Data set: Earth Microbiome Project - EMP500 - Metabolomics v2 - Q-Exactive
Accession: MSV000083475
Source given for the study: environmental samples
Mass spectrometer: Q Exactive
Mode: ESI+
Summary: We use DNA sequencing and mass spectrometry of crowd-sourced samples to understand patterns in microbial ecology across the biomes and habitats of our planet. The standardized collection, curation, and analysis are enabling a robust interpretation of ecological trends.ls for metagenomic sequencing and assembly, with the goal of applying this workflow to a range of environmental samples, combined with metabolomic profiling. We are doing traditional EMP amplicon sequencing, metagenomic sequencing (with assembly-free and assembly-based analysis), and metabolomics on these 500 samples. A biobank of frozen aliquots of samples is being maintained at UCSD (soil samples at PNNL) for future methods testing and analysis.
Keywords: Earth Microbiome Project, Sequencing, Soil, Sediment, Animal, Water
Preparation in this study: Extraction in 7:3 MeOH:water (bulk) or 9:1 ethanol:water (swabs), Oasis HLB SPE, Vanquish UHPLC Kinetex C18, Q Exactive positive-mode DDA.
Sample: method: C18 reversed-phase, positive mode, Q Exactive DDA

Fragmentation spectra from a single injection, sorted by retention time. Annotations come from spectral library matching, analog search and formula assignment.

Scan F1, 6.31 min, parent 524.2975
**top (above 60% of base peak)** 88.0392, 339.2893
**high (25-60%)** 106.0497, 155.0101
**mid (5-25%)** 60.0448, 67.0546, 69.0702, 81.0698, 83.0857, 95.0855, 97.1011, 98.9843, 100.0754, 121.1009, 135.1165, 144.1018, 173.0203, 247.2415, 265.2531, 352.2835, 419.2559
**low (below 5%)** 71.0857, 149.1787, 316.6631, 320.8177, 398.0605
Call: C24H46NO9P, [M+H]+: LPS 18:1 or an isomer (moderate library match).
Assigned peaks: 81.0698 C6H9+ | 88.0392 C3H6NO2+ | 98.9843 H4O4P+ | 106.0497 C3H8NO3+ | 121.1009 C9H13+ | 155.0101 C3H8O5P+ | 173.0203 C3H10O6P+ | 265.2531 C18H33O+ | 339.2893 C21H39O3+ | 352.2835 C21H38NO3+

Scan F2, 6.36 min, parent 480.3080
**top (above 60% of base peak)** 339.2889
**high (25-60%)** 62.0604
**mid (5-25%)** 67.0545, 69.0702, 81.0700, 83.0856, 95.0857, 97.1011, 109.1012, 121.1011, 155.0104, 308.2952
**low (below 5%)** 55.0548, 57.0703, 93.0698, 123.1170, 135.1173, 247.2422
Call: LPE 18:1, C23H46NO7P, [M+H]+; lysophosphatidylethanolamine by its class-specific fragments.
Assigned peaks: 55.0548 C4H7+ | 57.0703 C4H9+ | 62.0604 C2H8NO+ | 67.0545 C5H7+ | 69.0702 C5H9+ | 81.0700 C6H9+ | 83.0856 C6H11+ | 95.0857 C7H11+ | 97.1011 C7H13+ | 109.1012 C8H13+ | 121.1011 C9H13+ | 135.1173 C10H15+ | 155.0104 C3H8O5P+ | 308.2952 C20H38NO+ | 339.2889 C21H39O3+

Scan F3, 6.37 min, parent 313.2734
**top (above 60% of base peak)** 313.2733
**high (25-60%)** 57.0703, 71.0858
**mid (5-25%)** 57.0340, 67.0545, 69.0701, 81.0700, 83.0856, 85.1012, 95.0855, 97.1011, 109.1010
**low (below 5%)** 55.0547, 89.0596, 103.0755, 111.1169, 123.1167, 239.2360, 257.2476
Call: Composition C19H37O3+; not identified further.
Assigned peaks: 55.0547 C4H7+ | 57.0340 C3H5O+ | 57.0703 C4H9+ | 67.0545 C5H7+ | 69.0701 C5H9+ | 71.0858 C5H11+ | 81.0700 C6H9+ | 83.0856 C6H11+ | 85.1012 C6H13+ | 95.0855 C7H11+ | 97.1011 C7H13+ | 103.0755 C5H11O2+ | 109.1010 C8H13+ | 123.1167 C9H15+ | 239.2360 C16H31O+ (C3H6O2 lost) | 257.2476 C16H33O2+ (C3H4O lost) | 313.2733 C19H37O3+ (precursor)

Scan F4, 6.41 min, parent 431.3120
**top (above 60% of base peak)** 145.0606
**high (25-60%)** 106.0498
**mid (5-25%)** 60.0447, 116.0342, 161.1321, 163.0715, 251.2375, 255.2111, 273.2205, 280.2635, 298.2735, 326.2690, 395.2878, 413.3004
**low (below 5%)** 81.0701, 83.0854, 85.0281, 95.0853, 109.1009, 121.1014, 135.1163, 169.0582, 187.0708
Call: Ion C22H43N2O6+, likely [M+H]+ of C22H42N2O6; structure open.
Assigned peaks: 60.0447 C2H6NO+ | 83.0854 C6H11+ | 95.0853 C7H11+ | 106.0498 C3H8NO3+ | 116.0342 C4H6NO3+ | 135.1163 C10H15+ | 145.0606 C5H9N2O3+ | 161.1321 C12H17+ | 163.0715 C5H11N2O4+ | 187.0708 C7H11N2O4+ | 251.2375 C17H31O+ | 255.2111 C19H27+ | 273.2205 C19H29O+ | 280.2635 C18H34NO+ | 298.2735 C18H36NO2+ | 326.2690 C19H36NO3+ | 413.3004 C22H41N2O5+ (H2O lost)
Candidates for C22H42N2O6 [M+H]+, with the chance of each: N-3-hydroxy-13-methyl-hexadecanoyl glycyl-serine, CC(C)CCCCCCCCCCCC(O)CC(=O)NCC(=O)NC(CO)C(=O)O 30% | CCCCCCCCCCCCCCC(O)CC(=O)NCC(=O)NC(CO)C(=O)O (in silico) 3% | CCCC(C)CCCCCCCCCC(O)CC(=O)NCC(=O)NC(CO)C(=O)O 3% | none of these 64%

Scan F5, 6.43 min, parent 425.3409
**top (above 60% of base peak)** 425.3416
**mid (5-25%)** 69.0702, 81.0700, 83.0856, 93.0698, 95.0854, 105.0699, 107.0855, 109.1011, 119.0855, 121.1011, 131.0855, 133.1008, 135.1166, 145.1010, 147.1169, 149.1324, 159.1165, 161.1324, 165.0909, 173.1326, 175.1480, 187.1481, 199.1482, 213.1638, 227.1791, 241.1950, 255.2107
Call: Composition C29H45O2+; not identified further.
Assigned peaks: 69.0702 C5H9+ | 81.0700 C6H9+ | 83.0856 C6H11+ | 93.0698 C7H9+ | 95.0854 C7H11+ | 105.0699 C8H9+ | 107.0855 C8H11+ | 109.1011 C8H13+ | 119.0855 C9H11+ | 121.1011 C9H13+ | 131.0855 C10H11+ | 133.1008 C10H13+ | 135.1166 C10H15+ | 145.1010 C11H13+ | 147.1169 C11H15+ | 149.1324 C11H17+ | 159.1165 C12H15+ | 161.1324 C12H17+ | 165.0909 C10H13O2+ | 173.1326 C13H17+ | 175.1480 C13H19+ | 187.1481 C14H19+ | 199.1482 C15H19+ | 213.1638 C16H21+ | 227.1791 C17H23+ | 241.1950 C18H25+ | 255.2107 C19H27+ | 425.3416 C29H45O2+ (precursor)

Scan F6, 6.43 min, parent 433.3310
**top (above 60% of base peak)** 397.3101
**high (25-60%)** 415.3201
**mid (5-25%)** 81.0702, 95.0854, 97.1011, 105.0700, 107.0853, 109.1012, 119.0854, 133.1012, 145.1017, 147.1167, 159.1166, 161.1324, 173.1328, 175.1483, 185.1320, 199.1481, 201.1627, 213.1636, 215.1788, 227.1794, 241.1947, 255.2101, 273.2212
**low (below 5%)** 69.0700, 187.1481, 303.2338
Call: Composition C27H45O4+; not identified further.
Assigned peaks: 69.0700 C5H9+ | 81.0702 C6H9+ | 95.0854 C7H11+ | 97.1011 C7H13+ | 105.0700 C8H9+ | 107.0853 C8H11+ | 109.1012 C8H13+ | 119.0854 C9H11+ | 133.1012 C10H13+ | 145.1017 C11H13+ | 147.1167 C11H15+ | 159.1166 C12H15+ | 161.1324 C12H17+ | 173.1328 C13H17+ | 175.1483 C13H19+ | 185.1320 C14H17+ | 187.1481 C14H19+ | 199.1481 C15H19+ | 201.1627 C15H21+ | 213.1636 C16H21+ | 215.1788 C16H23+ | 227.1794 C17H23+ | 241.1947 C18H25+ | 255.2101 C19H27+ | 273.2212 C19H29O+ | 397.3101 C27H41O2+ (2 H2O lost) | 415.3201 C27H43O3+ (H2O lost)

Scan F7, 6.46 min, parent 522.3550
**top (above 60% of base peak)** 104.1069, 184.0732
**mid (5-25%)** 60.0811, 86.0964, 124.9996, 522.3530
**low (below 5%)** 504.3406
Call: Fragments are those of a lysophosphatidylcholine. Mass fits LPC 18:1, C26H52NO7P, as [M+H]+.
Assigned peaks: 60.0811 C3H10N+ | 86.0964 C5H12N+ | 104.1069 C5H14NO+ | 124.9996 C2H6O4P+ | 184.0732 C5H15NO4P+ | 522.3530 C26H53NO7P+ (precursor)

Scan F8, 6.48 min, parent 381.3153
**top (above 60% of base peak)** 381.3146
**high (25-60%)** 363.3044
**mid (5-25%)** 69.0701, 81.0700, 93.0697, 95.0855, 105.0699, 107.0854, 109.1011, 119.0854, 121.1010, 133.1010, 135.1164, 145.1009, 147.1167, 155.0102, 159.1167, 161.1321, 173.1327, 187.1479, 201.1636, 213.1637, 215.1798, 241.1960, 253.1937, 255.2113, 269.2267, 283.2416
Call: Composition C27H41O+; not identified further. Likely class: Steroids and steroid derivatives.
Assigned peaks: 69.0701 C5H9+ | 81.0700 C6H9+ | 93.0697 C7H9+ | 95.0855 C7H11+ | 105.0699 C8H9+ | 107.0854 C8H11+ | 109.1011 C8H13+ | 119.0854 C9H11+ | 121.1010 C9H13+ | 133.1010 C10H13+ | 135.1164 C10H15+ | 145.1009 C11H13+ | 147.1167 C11H15+ | 159.1167 C12H15+ | 161.1321 C12H17+ | 173.1327 C13H17+ | 187.1479 C14H19+ | 201.1636 C15H21+ | 213.1637 C16H21+ | 215.1798 C16H23+ | 255.2113 C19H27+ | 269.2267 C20H29+ | 283.2416 C21H31+ (C6H10O lost) | 363.3044 C27H39+ (H2O lost) | 381.3146 C27H41O+ (precursor)
Candidates for C27H42O2 [M+H-H2O]+, with the chance of each: CC(CC#CC(C)(C)O)C1CCC2C3CC=C4CC(O)CCC4(C)C3CCC12C 10% | CC(C=O)=CCCC(C)C1CCC2C3CC=C4CC(O)CCC4(C)C3CCC12C 5% | none of these 85%
